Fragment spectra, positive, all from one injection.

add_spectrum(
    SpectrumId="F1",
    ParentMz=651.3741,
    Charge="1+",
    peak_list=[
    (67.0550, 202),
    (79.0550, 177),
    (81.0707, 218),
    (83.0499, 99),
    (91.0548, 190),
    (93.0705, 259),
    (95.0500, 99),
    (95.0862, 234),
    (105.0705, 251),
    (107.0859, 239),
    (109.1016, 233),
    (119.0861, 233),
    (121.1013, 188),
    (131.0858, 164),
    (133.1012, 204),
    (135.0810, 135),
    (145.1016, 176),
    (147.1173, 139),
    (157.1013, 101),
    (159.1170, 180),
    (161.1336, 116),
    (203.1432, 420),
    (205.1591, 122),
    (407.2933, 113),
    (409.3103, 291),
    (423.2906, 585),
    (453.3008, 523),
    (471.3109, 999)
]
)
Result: C35H55O11+; most likely C35H54O11 as [M+H]+. No structure assigned. Confidence 0.97. Collision energy 27.5.
Peak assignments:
- 471.3109: C29H43O5+
- 453.3008: C29H41O4+
- 423.2906: C28H39O3+
- 409.3103: C28H41O2+
- 205.1591: C14H21O+
- 203.1432: C14H19O+
- 161.1336: C12H17+
- 159.1170: C12H15+
- 157.1013: C12H13+
- 147.1173: C11H15+
- 145.1016: C11H13+
- 135.0810: C9H11O+
- 133.1012: C10H13+
- 131.0858: C10H11+
- 121.1013: C9H13+
- 119.0861: C9H11+
- 109.1016: C8H13+
- 107.0859: C8H11+
- 105.0705: C8H9+
- 95.0862: C7H11+
- 95.0500: C6H7O+
- 93.0705: C7H9+
- 91.0548: C7H7+
- 83.0499: C5H7O+
- 81.0707: C6H9+
- 79.0550: C6H7+
- 67.0550: C5H7+

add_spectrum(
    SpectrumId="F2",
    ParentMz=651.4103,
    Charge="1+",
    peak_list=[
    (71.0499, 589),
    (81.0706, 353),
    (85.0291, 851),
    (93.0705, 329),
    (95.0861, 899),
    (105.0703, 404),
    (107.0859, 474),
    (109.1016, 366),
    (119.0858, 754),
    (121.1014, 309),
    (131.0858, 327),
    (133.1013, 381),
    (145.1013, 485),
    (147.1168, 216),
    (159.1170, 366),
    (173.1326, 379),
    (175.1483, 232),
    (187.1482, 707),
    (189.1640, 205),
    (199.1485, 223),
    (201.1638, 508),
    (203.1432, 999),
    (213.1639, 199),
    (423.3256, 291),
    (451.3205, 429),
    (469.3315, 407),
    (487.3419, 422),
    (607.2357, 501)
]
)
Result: C36H59O10+; most likely C36H58O10 as [M+H]+. No structure assigned. Confidence 0.93. Collision energy 27.5.
Ranked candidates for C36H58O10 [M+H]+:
- CC1OC(OC(=O)C23CCC(C)(C)C(O)C2C2=CCC4C5(C)CC(O)C(O)C(C)(CO)C5CCC4(C)C2(C)CC3)C(O)C(O)C1O (in silico) 9%
- CC1OC(OC2C(O)CC3(C)C(CCC4(C)C3CC=C3C5CC(C)(C)CCC5(C(=O)O)C(O)CC34C)C2(C)CO)C(O)C(O)C1O 4%
- other 87%
Peak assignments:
- 487.3419: C30H47O5+
- 469.3315: C30H45O4+
- 423.3256: C29H43O2+
- 213.1639: C16H21+
- 203.1432: C14H19O+
- 201.1638: C15H21+
- 199.1485: C15H19+
- 189.1640: C14H21+
- 187.1482: C14H19+
- 175.1483: C13H19+
- 173.1326: C13H17+
- 159.1170: C12H15+
- 147.1168: C11H15+
- 145.1013: C11H13+
- 133.1013: C10H13+
- 131.0858: C10H11+
- 121.1014: C9H13+
- 119.0858: C9H11+
- 109.1016: C8H13+
- 107.0859: C8H11+
- 105.0703: C8H9+
- 95.0861: C7H11+
- 93.0705: C7H9+
- 85.0291: C4H5O2+
- 81.0706: C6H9+
- 71.0499: C4H7O+

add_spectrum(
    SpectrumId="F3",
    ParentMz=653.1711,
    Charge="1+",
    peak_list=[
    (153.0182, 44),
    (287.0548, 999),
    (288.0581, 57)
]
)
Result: Composition C29H33O17+; not identified further. Confidence 1.00. Collision energy 27.5.
Peak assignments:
- 287.0548: C15H11O6+
- 153.0182: C7H5O4+

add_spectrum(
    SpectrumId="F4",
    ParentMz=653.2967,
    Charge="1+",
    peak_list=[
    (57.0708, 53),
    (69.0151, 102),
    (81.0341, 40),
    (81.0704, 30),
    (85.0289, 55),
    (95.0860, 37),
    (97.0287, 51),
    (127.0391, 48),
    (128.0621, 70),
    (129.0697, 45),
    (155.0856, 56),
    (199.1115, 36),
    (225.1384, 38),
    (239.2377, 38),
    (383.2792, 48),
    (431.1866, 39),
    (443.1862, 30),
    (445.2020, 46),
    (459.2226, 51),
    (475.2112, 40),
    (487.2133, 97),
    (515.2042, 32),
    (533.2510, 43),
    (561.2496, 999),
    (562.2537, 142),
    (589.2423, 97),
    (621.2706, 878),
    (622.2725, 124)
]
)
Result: C37H41N4O7+; most likely C37H40N4O7 as [M+H]+. No structure assigned. Likely class: Tetrapyrroles and derivatives. Confidence 0.94. Collision energy 27.5.
Ranked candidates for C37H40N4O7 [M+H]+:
- C=Cc1c2[nH]c(c1C)C=C1N=C(C(=C(O)C(=O)OC)C3=NC(=CC4=NC(=C2)C(C)=C4CC)C(C)=C3C(=O)OC)C(CCC(=O)OC)C1C 14%
- C=Cc1c(C)c2cc3nc(c4c5nc(cc6[nH]c(cc1[nH]2)c(C)c6CC)C(C)=C5C(=O)OC4(OC)C(=O)OC)C(CCC(=O)OC)C3C 8%
- other 78%
Peak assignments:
- 621.2706: C36H37N4O6+ loss of CH4O
- 561.2496: C34H33N4O4+ loss of C3H8O3
- 155.0856: C12H11+
- 129.0697: C10H9+
- 127.0391: C6H7O3+
- 97.0287: C5H5O2+
- 85.0289: C4H5O2+
- 81.0341: C5H5O+
- 57.0708: C4H9+

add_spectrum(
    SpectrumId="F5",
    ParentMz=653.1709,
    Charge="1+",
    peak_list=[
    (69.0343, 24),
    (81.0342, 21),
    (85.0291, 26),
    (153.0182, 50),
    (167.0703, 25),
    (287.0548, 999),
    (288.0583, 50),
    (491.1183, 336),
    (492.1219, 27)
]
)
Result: C29H33O17+; most likely C29H32O17 as [M+H]+. No structure assigned. Likely class: Flavonoids. Confidence 0.94. Collision energy 27.5.
Ranked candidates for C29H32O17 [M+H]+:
- CC(=O)OCC1OC(Oc2c(-c3ccc(O)cc3)oc3cc(OC4OC(CO)C(O)C(O)C4O)cc(O)c3c2=O)C(O)C(O)C1O 28%
- Luteolin 7-(6'''-acetylallosyl-(1->2)-glucoside), CC(=O)OCC1OC(OC2C(Oc3cc(O)c4c(=O)cc(-c5ccc(O)c(O)c5)oc4c3)OC(CO)C(O)C2O)C(O)C(O)C1O 7%
- other 65%
Peak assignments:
- 491.1183: C23H23O12+
- 287.0548: C15H11O6+
- 153.0182: C7H5O4+

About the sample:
Source given for the study: Platycodon grandiflorus
Mass spectrometer: Q Exactive
Data set: Reference metabolome of Platycodon grandiflorus, several tissues, redundant spectra removed
